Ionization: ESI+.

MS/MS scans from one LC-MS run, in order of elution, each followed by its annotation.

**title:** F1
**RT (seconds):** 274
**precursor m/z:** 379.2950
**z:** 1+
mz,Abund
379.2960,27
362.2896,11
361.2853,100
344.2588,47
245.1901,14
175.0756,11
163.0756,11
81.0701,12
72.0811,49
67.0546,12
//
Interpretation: Main product ions: 361.2853 C22H37N2O2+, 344.2588 C22H34NO2+, 245.1901 C17H25O+, 72.0811 C4H10N+. Ion formula C22H39N2O3+; adduct and structure open. Estimated probability 1.00.

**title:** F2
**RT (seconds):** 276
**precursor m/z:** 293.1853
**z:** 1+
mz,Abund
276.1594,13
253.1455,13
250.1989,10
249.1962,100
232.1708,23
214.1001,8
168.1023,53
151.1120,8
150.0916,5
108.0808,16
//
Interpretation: Tentative composition C16H25N2O3+. Estimated probability 0.62.

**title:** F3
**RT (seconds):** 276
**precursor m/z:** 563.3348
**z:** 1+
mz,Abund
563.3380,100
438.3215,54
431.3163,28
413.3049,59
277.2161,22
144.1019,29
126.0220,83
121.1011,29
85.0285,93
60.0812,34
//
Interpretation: Fragments: 438.3215 C25H44NO5+, 126.0220 C2H8NO3S+, 85.0285 C4H5O2+, 60.0812 C3H10N+. Likely formula C27H50N2O8S ([M+H]+, ion C27H51N2O8S+). Estimated probability 0.94.
Possible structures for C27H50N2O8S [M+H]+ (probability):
C[N+](C)(C)CC(CC(=O)[O-])OC(=O)CCCCCCCC=CCCCCCCCC(=O)NCCS(=O)(=O)O (in silico), p=19%
none of these, p=81%

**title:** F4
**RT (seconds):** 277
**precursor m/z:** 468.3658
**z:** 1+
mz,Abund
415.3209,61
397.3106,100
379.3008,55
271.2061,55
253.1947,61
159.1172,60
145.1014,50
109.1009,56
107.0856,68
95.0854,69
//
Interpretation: Fragments: 397.3106 C27H41O2+, 95.0854 C7H11+. Ion formula C27H50NO5+; adduct and structure open. Class: Steroids and steroid derivatives. Estimated probability 1.00.

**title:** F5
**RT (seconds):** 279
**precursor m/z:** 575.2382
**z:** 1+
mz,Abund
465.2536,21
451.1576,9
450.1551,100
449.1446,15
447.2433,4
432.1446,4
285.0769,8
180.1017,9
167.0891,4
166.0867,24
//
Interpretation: Unassigned.

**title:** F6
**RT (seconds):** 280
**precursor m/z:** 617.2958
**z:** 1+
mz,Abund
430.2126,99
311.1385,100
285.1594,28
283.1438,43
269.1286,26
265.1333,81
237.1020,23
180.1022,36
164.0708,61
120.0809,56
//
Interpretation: Assigned ions: 430.2126 C26H28N3O3+, 311.1385 C18H19N2O3+, 265.1333 C17H17N2O+, 164.0708 C9H10NO2+. Likely formula C34H40N4O7 ([M+H]+, ion C34H41N4O7+). Estimated probability 0.95.
Possible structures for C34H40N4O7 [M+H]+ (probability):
C=CC1=C(C)C(Cc2[nH]c(C3c4[nH]c(Cc5[nH]c(C=O)c(C)c5CC)c(C)c4C(O)C3C(=O)O)c(CCC(=O)O)c2C)NC1=O (in silico), p=11%
none of these, p=89%

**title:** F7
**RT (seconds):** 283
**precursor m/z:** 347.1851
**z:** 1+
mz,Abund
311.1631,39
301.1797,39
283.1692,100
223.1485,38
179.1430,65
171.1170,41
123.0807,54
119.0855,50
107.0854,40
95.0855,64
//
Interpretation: Peaks explained: 283.1692 C19H23O2+, 179.1430 C12H19O+, 95.0855 C7H11+. Ion formula C20H27O5+; adduct and structure open. Estimated probability 1.00.

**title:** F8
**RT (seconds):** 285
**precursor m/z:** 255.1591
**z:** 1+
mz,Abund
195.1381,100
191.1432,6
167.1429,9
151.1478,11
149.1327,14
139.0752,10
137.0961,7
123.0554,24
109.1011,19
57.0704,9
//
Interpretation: Fragment formulas: 195.1381 C12H19O2+, 167.1429 C11H19O+, 151.1478 C11H19+, 149.1327 C11H17+, 139.0752 C8H11O2+, 109.1011 C8H13+. Ion formula C14H23O4+; adduct and structure open. Estimated probability 0.99.

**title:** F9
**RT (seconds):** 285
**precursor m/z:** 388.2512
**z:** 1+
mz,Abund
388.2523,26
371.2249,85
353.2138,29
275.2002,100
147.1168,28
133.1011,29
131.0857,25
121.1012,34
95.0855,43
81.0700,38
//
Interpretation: Peaks explained: 371.2249 C20H35O4S+, 275.2002 C18H27O2+, 133.1011 C10H13+, 121.1012 C9H13+, 95.0855 C7H11+, 81.0700 C6H9+. Tentative composition C20H38NO4S+. Estimated probability 0.79.

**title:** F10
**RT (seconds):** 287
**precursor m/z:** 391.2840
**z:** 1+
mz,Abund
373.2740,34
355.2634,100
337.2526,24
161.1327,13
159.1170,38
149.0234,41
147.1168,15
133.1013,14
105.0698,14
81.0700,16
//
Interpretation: Main product ions: 355.2634 C24H35O2+, 149.0234 C8H5O3+. Ion formula C24H39O4+; adduct and structure open. Class: Steroids and steroid derivatives. Estimated probability 1.00.

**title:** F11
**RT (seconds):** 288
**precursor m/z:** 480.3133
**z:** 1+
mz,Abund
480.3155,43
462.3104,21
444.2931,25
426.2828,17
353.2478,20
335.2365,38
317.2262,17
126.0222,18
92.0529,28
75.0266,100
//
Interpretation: Assigned ions: 335.2365 C24H31O+, 75.0266 C3H7S+. Level 3: related to the [M+H]+ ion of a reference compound, CSCCNC1CCC2(C)C(C1)CC(O)C1C2CC(O)C2(C)C(C(C)CCC(=O)O)CCC12, with -H2 (-2.0157 Da). That gives C27H45NO4S ([M+H]+). The formula is firmer than the structure.

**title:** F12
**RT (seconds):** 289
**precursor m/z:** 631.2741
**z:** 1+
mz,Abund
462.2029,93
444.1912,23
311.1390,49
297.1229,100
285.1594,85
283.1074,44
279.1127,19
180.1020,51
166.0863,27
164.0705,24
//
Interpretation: No annotation.

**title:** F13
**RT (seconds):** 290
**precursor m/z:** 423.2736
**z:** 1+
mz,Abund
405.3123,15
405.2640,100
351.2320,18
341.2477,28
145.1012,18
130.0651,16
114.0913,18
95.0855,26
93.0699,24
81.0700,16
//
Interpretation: Fragment formulas: 405.2640 C24H37O5+, 351.2320 C24H31O2+, 341.2477 C23H33O2+, 145.1012 C11H13+, 95.0855 C7H11+, 93.0699 C7H9+. Likely formula C24H38O6 ([M+H]+, ion C24H39O6+). Estimated probability 0.93.

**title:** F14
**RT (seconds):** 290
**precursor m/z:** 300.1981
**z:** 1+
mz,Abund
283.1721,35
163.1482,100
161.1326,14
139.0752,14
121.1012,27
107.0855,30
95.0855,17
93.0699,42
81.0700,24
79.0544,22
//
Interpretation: Fragments: 163.1482 C12H19+, 93.0699 C7H9+. Ion formula C16H30NO2S+; adduct and structure open. Estimated probability 0.93.

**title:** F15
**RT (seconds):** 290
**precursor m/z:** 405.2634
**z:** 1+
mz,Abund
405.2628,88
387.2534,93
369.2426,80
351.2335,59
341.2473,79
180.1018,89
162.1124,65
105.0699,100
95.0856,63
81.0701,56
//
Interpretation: Assigned ions: 387.2534 C24H35O4+, 369.2426 C24H33O3+, 351.2335 C24H31O2+, 341.2473 C23H33O2+, 105.0699 C8H9+, 95.0856 C7H11+. Ion formula C24H37O5+; adduct and structure open. Class: Steroids and steroid derivatives. Estimated probability 0.98.
Possible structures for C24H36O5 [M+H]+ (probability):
3alpha,11-Dihydroxy-12-oxo-5beta-chol-9(11)-en-24-oic Acid, CC(CCC(=O)O)C1CCC2C3CCC4CC(O)CCC4(C)C3=C(O)C(=O)C12C, p=6%
2beta,3beta-Dihydroxy-6-oxo-5alpha-chol-7-en-24-oic acid, CC(CCC(=O)O)C1CCC2C3=CC(=O)C4CC(O)C(O)CC4(C)C3CCC21C, p=4%
none of these, p=90%

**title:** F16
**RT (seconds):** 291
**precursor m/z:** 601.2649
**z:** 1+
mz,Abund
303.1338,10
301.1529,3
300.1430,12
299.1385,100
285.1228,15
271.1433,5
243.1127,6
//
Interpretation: Fragments: 299.1385 C17H19N2O3+, 285.1228 C16H17N2O3+. Ion formula C33H37N4O7+; adduct and structure open. Class: Tetrapyrroles and derivatives. Estimated probability 0.95.

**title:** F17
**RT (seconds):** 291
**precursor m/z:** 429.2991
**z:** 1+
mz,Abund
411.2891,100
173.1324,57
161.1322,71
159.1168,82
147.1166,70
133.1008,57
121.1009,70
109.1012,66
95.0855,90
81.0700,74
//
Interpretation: Peaks explained: 411.2891 C27H39O3+, 159.1168 C12H15+, 95.0855 C7H11+. Ion formula C27H41O4+; adduct and structure open. Estimated probability 1.00.

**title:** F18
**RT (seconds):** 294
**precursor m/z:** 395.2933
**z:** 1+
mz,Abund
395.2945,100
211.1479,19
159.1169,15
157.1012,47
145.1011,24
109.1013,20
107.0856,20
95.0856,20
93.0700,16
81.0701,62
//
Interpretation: Ion formula C27H39O2+; adduct and structure open. Class: Steroids and steroid derivatives. Estimated probability 1.00.

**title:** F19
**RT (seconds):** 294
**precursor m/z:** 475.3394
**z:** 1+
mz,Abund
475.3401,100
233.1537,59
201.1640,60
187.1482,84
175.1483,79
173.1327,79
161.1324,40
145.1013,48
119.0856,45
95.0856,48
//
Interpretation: Fragments: 201.1640 C15H21+, 187.1482 C14H19+, 175.1483 C13H19+, 173.1327 C13H17+, 145.1013 C11H13+, 95.0856 C7H11+. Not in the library, but it fragments like ilexgeninA (CC1CCC2(C(=O)O)CCC3(C)C(=CCC4C5(C)CCC(O)C(C)(C(=O)O)C5CCC43C)C2C1(C)O) offset by -27.9949 = -CO. Likely C29H46O5, observed as [M+H]+. The link is tentative.

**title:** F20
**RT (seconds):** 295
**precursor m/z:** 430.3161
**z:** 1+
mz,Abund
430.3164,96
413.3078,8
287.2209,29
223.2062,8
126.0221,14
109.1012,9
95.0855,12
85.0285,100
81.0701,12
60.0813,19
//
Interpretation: Fragments: 287.2209 C16H31O4+, 109.1012 C8H13+, 95.0855 C7H11+, 85.0285 C4H5O2+, 81.0701 C6H9+, 60.0813 C3H10N+. [M+H]+ of CAR 16:1;O2, C23H43NO6 (rule-based lipid annotation). The places of the oxygens and of any double bond are not determined.

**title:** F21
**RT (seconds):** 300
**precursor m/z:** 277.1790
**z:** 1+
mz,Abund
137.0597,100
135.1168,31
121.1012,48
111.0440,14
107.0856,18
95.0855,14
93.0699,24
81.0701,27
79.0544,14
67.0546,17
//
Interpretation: Fragments: 137.0597 C8H9O2+, 121.1012 C9H13+. Ion formula C17H25O3+; adduct and structure open. Estimated probability 1.00.
Possible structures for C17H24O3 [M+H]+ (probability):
shogaol, CCCCCC=CC(=O)CCc1ccc(O)c(OC)c1, p=31%
none of these, p=69%

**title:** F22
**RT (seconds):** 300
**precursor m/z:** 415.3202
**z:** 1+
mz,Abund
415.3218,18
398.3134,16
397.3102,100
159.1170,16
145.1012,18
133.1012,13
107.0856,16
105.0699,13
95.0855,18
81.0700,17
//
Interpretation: Peaks explained: 397.3102 C27H41O2+, 145.1012 C11H13+, 95.0855 C7H11+. Ion formula C27H43O3+; adduct and structure open. Class: Steroids and steroid derivatives. Estimated probability 1.00.

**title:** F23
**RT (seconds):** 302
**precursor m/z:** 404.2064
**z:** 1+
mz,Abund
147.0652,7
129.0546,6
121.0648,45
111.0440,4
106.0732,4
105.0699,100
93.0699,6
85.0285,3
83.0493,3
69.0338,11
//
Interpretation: Assigned ions: 121.0648 C8H9O+, 105.0699 C8H9+, 69.0338 C4H5O+. Likely formula C22H26O6 ([M+NH4]+, ion C22H30NO6+). Estimated probability 0.98.
Possible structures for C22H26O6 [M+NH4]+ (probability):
Cc1ccc(C2OC3COC(c4ccc(C)cc4)OC3C(C(O)CO)O2)cc1, p=47%
Cc1ccc(C2OCC(C(O)C(O)C3COC(c4ccc(C)cc4)O3)O2)cc1, p=9%
Cc1ccccc1C1OC2COC(c3ccccc3C)OC2C(C(O)CO)O1, p=4%
Cc1ccc(C2OCC(C3OC(c4ccc(C)cc4)OC3C(O)CO)O2)cc1, p=3%
none of these, p=37%

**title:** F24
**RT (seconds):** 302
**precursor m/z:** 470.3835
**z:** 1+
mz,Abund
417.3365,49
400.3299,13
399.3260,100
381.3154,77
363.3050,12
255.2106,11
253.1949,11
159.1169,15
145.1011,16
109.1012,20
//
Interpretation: Fragments: 417.3365 C27H45O3+, 399.3260 C27H43O2+, 381.3154 C27H41O+, 109.1012 C8H13+. Likely formula C27H48O5 ([M+NH4]+, ion C27H52NO5+). Class: Steroids and steroid derivatives. Estimated probability 0.98.
Possible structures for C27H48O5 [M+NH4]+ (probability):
5beta-Bufol, CC(CCCC(C)(O)CO)C1CCC2C3C(O)CC4CC(O)CCC4(C)C3CC(O)C12C, p=9%
5alpha-cholestan-3beta,6alpha,8beta,15alpha,24S-triol, CC(C)C(O)CCC(C)C1CC(O)C2C1(C)CCC1C3(C)CCC(O)CC3C(O)CC12O, p=6%
none of these, p=85%

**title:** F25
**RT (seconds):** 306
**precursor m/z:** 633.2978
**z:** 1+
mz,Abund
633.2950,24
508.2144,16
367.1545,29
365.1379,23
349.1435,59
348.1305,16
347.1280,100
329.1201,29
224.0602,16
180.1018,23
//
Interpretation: Not annotated.

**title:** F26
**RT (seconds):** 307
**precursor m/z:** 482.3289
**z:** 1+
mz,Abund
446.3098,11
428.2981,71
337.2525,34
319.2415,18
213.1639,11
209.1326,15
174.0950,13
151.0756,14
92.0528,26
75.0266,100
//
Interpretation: Fragment formulas: 428.2981 C27H42NOS+, 75.0266 C3H7S+. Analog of Met-CA (CSCCC(NC(=O)CCC(C)C1CCC2C3C(O)CC4CC(O)CCC4(C)C3CC(O)C12C)C(=O)O); mass difference -58.0055, -C2H2O2. So [M+H]+ of C27H47NO4S. The scaffold is a hypothesis.

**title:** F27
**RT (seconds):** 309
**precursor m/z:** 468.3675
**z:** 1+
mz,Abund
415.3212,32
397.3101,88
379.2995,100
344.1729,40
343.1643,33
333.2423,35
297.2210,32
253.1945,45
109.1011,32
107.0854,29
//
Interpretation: Fragment formulas: 397.3101 C27H41O2+, 379.2995 C27H39O+. Ion formula C27H50NO5+; adduct and structure open. Class: Steroids and steroid derivatives. Estimated probability 1.00.

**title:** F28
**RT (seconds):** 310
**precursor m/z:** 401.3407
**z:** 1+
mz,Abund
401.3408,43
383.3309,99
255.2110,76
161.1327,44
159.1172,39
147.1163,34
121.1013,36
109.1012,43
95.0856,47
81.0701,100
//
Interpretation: Main product ions: 383.3309 C27H43O+, 81.0701 C6H9+. Ion formula C27H45O2+; adduct and structure open. Class: Steroids and steroid derivatives. Estimated probability 1.00.

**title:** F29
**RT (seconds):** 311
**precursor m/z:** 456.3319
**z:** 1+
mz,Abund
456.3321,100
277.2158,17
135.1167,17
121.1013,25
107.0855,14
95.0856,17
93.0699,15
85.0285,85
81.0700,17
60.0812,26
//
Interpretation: Level 3: CAR 18:2;O2 | C25H45NO6 | [M+H]+. The places of the oxygens and of any double bond are not determined.

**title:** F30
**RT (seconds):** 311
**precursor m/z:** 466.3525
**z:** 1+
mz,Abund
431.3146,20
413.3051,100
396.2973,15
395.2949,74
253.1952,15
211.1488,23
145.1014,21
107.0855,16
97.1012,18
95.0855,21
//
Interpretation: Main product ions: 413.3051 C27H41O3+, 395.2949 C27H39O2+, 211.1488 C16H19+, 95.0855 C7H11+. Ion formula C27H48NO5+; adduct and structure open. Class: Steroids and steroid derivatives. Estimated probability 0.99.

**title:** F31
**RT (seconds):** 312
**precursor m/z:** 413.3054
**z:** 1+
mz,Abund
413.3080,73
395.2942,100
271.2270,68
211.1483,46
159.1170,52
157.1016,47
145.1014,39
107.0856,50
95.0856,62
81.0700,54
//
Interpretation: Assigned ions: 395.2942 C27H39O2+, 159.1170 C12H15+, 157.1016 C12H13+, 107.0856 C8H11+, 95.0856 C7H11+, 81.0700 C6H9+. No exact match. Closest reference: 9-acetyl-17-hydroxy-10,14-dimethyl-20-oxahexacyclo[11.9.0.0<2,10>.0<4,9>.0<14, 19>.0<19,21>]docosane, CC(=O)C12CCCCC1CC1C3CC4OC45CC(O)CCC5(C)C3CCC12C ([M+H-H2O]+ 369.2788), shifted by +44.0262 (+C2H4O). That gives C27H41O3+. Treat the relationship as a lead only. May be an in-source fragment of F30.

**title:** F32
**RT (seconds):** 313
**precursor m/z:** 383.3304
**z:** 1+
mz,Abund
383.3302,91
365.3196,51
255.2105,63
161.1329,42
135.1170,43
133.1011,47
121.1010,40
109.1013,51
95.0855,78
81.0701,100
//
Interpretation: Fragments: 365.3196 C27H41+, 255.2105 C19H27+, 133.1011 C10H13+, 109.1013 C8H13+, 95.0855 C7H11+, 81.0701 C6H9+. Ion formula C27H43O+; adduct and structure open. Class: Steroids and steroid derivatives. Estimated probability 0.99. May be an in-source fragment of F28.

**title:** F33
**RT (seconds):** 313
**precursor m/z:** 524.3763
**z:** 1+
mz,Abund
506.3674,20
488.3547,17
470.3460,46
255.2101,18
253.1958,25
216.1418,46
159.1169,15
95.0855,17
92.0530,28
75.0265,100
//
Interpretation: Peaks explained: 216.1418 C11H22NOS+, 75.0265 C3H7S+. Likely formula C30H53NO4S ([M+H]+, ion C30H54NO4S+). Class: Steroids and steroid derivatives. Estimated probability 0.97.
Possible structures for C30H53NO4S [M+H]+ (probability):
CSCCNC(=O)C(C)CCCC(C)C1CCC2C3C(O)CC4CC(O)CCC4(C)C3CC(O)C12C (in silico), p=22%
none of these, p=78%

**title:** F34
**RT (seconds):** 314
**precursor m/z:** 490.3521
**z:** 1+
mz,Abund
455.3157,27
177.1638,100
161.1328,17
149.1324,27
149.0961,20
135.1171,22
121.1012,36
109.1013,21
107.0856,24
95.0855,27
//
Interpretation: Peaks explained: 177.1638 C13H21+, 149.1324 C11H17+, 121.1012 C9H13+, 95.0855 C7H11+. Ion formula C29H48NO5+; adduct and structure open. Estimated probability 0.99.

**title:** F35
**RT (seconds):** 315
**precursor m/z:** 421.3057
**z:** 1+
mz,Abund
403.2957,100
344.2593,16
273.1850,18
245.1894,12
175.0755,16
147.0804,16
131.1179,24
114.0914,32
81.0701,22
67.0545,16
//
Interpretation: Peaks explained: 403.2957 C24H39N2O3+, 273.1850 C18H25O2+, 175.0755 C11H11O2+, 131.1179 C6H15N2O+, 114.0914 C6H12NO+, 81.0701 C6H9+. Likely formula C24H40N2O4 ([M+H]+, ion C24H41N2O4+). Estimated probability 0.83.

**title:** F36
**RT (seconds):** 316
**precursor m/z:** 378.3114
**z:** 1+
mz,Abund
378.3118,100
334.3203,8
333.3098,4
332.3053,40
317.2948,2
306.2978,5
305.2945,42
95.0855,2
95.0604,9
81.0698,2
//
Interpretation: Peaks explained: 334.3203 C21H40N3+, 332.3053 C21H38N3+, 305.2945 C20H37N2+, 95.0604 C5H7N2+. Likely formula C22H39N3O2 ([M+H]+, ion C22H40N3O2+). Class: Carboxylic acids and derivatives. Estimated probability 0.95.
Possible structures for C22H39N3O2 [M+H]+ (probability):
CCCCCCCCCCCCCCCC1NC(C(=O)O)Cc2[nH]cnc21 (in silico), p=19%
none of these, p=81%

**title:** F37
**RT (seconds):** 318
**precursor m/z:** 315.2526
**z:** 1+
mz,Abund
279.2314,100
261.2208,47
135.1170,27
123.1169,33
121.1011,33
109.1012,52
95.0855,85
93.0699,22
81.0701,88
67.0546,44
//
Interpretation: Main product ions: 279.2314 C18H31O2+, 109.1012 C8H13+, 95.0855 C7H11+, 81.0701 C6H9+. Likely formula C18H34O4 ([M+H]+, ion C18H35O4+). Estimated probability 0.80.
Possible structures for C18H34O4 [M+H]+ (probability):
18-hydroxy-(9,10)-epoxy-octadecanoate, O=C(O)CCCCCCCC1OC1CCCCCCCCO, p=10%
none of these, p=90%

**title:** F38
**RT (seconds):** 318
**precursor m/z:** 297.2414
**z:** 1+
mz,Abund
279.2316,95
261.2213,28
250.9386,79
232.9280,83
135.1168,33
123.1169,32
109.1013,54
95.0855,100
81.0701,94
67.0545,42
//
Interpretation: Assigned ions: 279.2316 C18H31O2+, 135.1168 C10H15+, 109.1013 C8H13+, 95.0855 C7H11+, 81.0701 C6H9+, 67.0545 C5H7+. Ion formula C18H33O3+; adduct and structure open. Estimated probability 0.97.
